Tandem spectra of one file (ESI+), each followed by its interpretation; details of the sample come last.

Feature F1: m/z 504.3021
strong (>30%): 89.0598 [C4H9O2+] 133.0861
medium (5-30%): 87.0442 [C4H7O2+] 177.1123 [C8H17O4+] 205.1072 [C9H17O5+] 459.2805 [C20H43O11+]
weak (<5%): 107.0704 117.0547 [C5H9O3+] 131.0704 161.0811 221.1389 283.1757 487.2751 [C21H43O12+]
Result: C21H46NO12+; most likely C21H42O12 as [M+NH4]+. No structure assigned. Class: Carboxylic acids and derivatives. (p = 0.98). Retention 4.7 min.
Possible structures for C21H42O12 [M+NH4]+ (probability): O=C(O)CCOCCOCCOCCOCCOCCOCCOCCOCCOCCO, p=0.15 | COC(=O)COCCOCCOCCOCCOCCOCCOCCOCCOCCO, p=0.07 | other, p=0.78

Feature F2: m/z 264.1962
strong (>30%): 264.1963 [C16H26NO2+ (precursor)]
medium (5-30%): 119.0857 [C9H11+] 246.1135 246.1859 [C16H24NO+]
weak (<5%): 91.0543 [C7H7+] 200.1063 204.0645 204.1004 218.0815 218.1173 218.1532 [C14H20NO+] 228.1016 246.0756 246.1502
Result: Composition C16H26NO2+; not identified further. (p = 0.91). Retention 4.7 min.

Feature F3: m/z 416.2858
strong (>30%): 89.0598 [C4H9O2+] 99.0805 [C6H11O+] 133.0860 143.1068 [C8H15O2+] 399.2592 [C18H39O9+]
medium (5-30%): 81.0701 [C6H9+] 83.0857 [C6H11+] 87.0442 [C4H7O2+] 151.0967 [C6H15O4+] 187.1330 [C10H19O3+] 231.1594 249.1698 273.1236 293.1961
Result: C18H42NO9+; most likely C18H38O9 as [M+NH4]+. No structure assigned. (p = 0.99). Retention 4.7 min.

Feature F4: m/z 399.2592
strong (>30%): 89.0598 [C4H9O2+] 99.0805 [C6H11O+] 133.0860
medium (5-30%): 81.0701 [C6H9+] 87.0442 [C4H7O2+] 143.1068 [C8H15O2+] 151.0966 [C6H15O4+] 187.1329 [C10H19O3+] 231.1595 249.1700 [C12H25O5+] 399.2598 [C18H39O9+ (precursor)]
weak (<5%): 83.0857 107.0704 131.0704
Result: Composition C18H39O9+; not identified further. Class: Organooxygen compounds. (p = 1.00). Retention 4.7 min.

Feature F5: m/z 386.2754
strong (>30%): 89.0599 [C4H9O2+] 133.0861
medium (5-30%): 87.0442 [C4H7O2+] 103.0755 [C5H11O2+] 147.1017 [C7H15O3+] 177.1124 [C8H17O4+] 235.1543 369.2489 [C17H37O8+]
weak (<5%): 101.0599 107.0705 117.0912 131.0705 191.1281 195.1230
Result: C17H40NO8+; most likely C17H36O8 as [M+NH4]+. No structure assigned. Class: Organooxygen compounds. (p = 0.95). Retention 4.8 min.

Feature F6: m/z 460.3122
strong (>30%): 89.0599 [C4H9O2+] 103.0755 [C5H11O2+] 133.0861 147.1017 [C7H15O3+]
medium (5-30%): 81.0701 [C6H9+] 87.0442 [C4H7O2+] 99.0806 [C6H11O+] 143.1069 [C8H15O2+] 177.1124 [C8H17O4+] 187.1331 [C10H19O3+] 239.1494 [C10H23O6+] 443.2859 [C20H43O10+]
weak (<5%): 107.0705 [C4H11O3+] 117.0910 [C6H13O2+]
Result: C20H46NO10+; most likely C20H42O10 as [M+NH4]+. No structure assigned. (p = 0.95). Retention 4.8 min.

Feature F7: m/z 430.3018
strong (>30%): 89.0599 [C4H9O2+] 133.0861
medium (5-30%): 87.0442 [C4H7O2+] 101.0599 [C5H9O2+] 103.0755 [C5H11O2+] 147.1017 [C7H15O3+] 177.1124 [C8H17O4+] 191.1280 [C9H19O4+] 413.2758 [C19H41O9+]
weak (<5%): 103.0392 131.0704 205.1436 253.1649 355.2332 [C16H35O8+]
Result: C19H44NO9+; most likely C19H40O9 as [M+NH4]+. No structure assigned. Class: Organooxygen compounds. (p = 0.98). Retention 4.9 min.

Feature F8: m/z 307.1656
strong (>30%): 164.0707 [C9H10NO2+]
medium (5-30%): 136.0759 [C8H10NO+] 138.0915 [C8H12NO+] 152.0708 [C8H10NO2+] 182.0814 [C9H12NO3+]
weak (<5%): 124.0757 126.0915 170.0813 289.1545 307.1640 [C16H23N2O4+ (precursor)]
Result: Composition C16H23N2O4+; not identified further. (p = 0.99). Retention 4.9 min.

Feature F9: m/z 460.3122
strong (>30%): 89.0599 [C4H9O2+] 99.0806 [C6H11O+] 133.0861 143.1069 [C8H15O2+]
medium (5-30%): 81.0701 [C6H9+] 87.0442 [C4H7O2+] 177.1124 [C8H17O4+] 182.1906 [C12H24N+] 187.1331 [C10H19O3+] 195.1229 [C8H19O5+] 231.1595 [C12H23O4+] 249.1699 [C12H25O5+] 337.2225 443.2858 [C20H43O10+]
Result: C20H46NO10+; most likely C20H42O10 as [M+NH4]+. No structure assigned. Class: Organooxygen compounds. (p = 0.99). Retention 4.9 min.

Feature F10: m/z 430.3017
strong (>30%): 89.0599 [C4H9O2+] 133.0861
medium (5-30%): 87.0443 [C4H7O2+] 101.0599 [C5H9O2+] 103.0755 [C5H11O2+] 117.0911 [C6H13O2+] 147.1017 [C7H15O3+] 177.1124 [C8H17O4+] 191.1280 [C9H19O4+] 239.1494 [C10H23O6+] 413.2750 [C19H41O9+]
weak (<5%): 131.0704 273.1237 297.1907
Result: C19H44NO9+; most likely C19H40O9 as [M+NH4]+. No structure assigned. Class: Organooxygen compounds. (p = 0.98). Retention 4.9 min.

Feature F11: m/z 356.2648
strong (>30%): 89.0599 [C4H9O2+] 103.0755 [C5H11O2+] 147.1018 [C7H15O3+]
medium (5-30%): 87.0443 [C4H7O2+] 101.0599 [C5H9O2+] 103.0392 [C4H7O3+] 117.0548 [C5H9O3+] 117.0911 [C6H13O2+] 133.0862 161.1175 [C8H17O3+] 205.1438 223.1543 [C10H23O5+] 281.1965 [C13H29O6+] 339.2383 [C16H35O7+]
Result: C16H38NO7+; most likely C16H34O7 as [M+NH4]+. No structure assigned. Class: Organooxygen compounds. (p = 0.97). Retention 5.0 min.
Possible structures for C16H34O7 [M+NH4]+ (probability): OCCCOCCCOCCCOCCCOCCOCCO (in silico), p=0.07 | CC(O)COC(C)COC(C)COC(C)COCCOCCO, p=0.04 | other, p=0.89

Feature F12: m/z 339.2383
strong (>30%): 89.0599 [C4H9O2+] 103.0755 [C5H11O2+] 147.1018 [C7H15O3+]
medium (5-30%): 87.0442 [C4H7O2+] 101.0599 [C5H9O2+] 117.0912 [C6H13O2+] 126.0914 161.1176 [C8H17O3+] 164.0707 275.1286 303.1235 303.1603 321.1347 339.2355 [C16H35O7+ (precursor)]
Result: C16H35O7+; most likely C16H34O7 as [M+H]+. No structure assigned. Class: Organooxygen compounds. (p = 0.97). Retention 5.0 min.

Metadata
Source given for the study: environmental samples
Acquired on: Q Exactive
Preparation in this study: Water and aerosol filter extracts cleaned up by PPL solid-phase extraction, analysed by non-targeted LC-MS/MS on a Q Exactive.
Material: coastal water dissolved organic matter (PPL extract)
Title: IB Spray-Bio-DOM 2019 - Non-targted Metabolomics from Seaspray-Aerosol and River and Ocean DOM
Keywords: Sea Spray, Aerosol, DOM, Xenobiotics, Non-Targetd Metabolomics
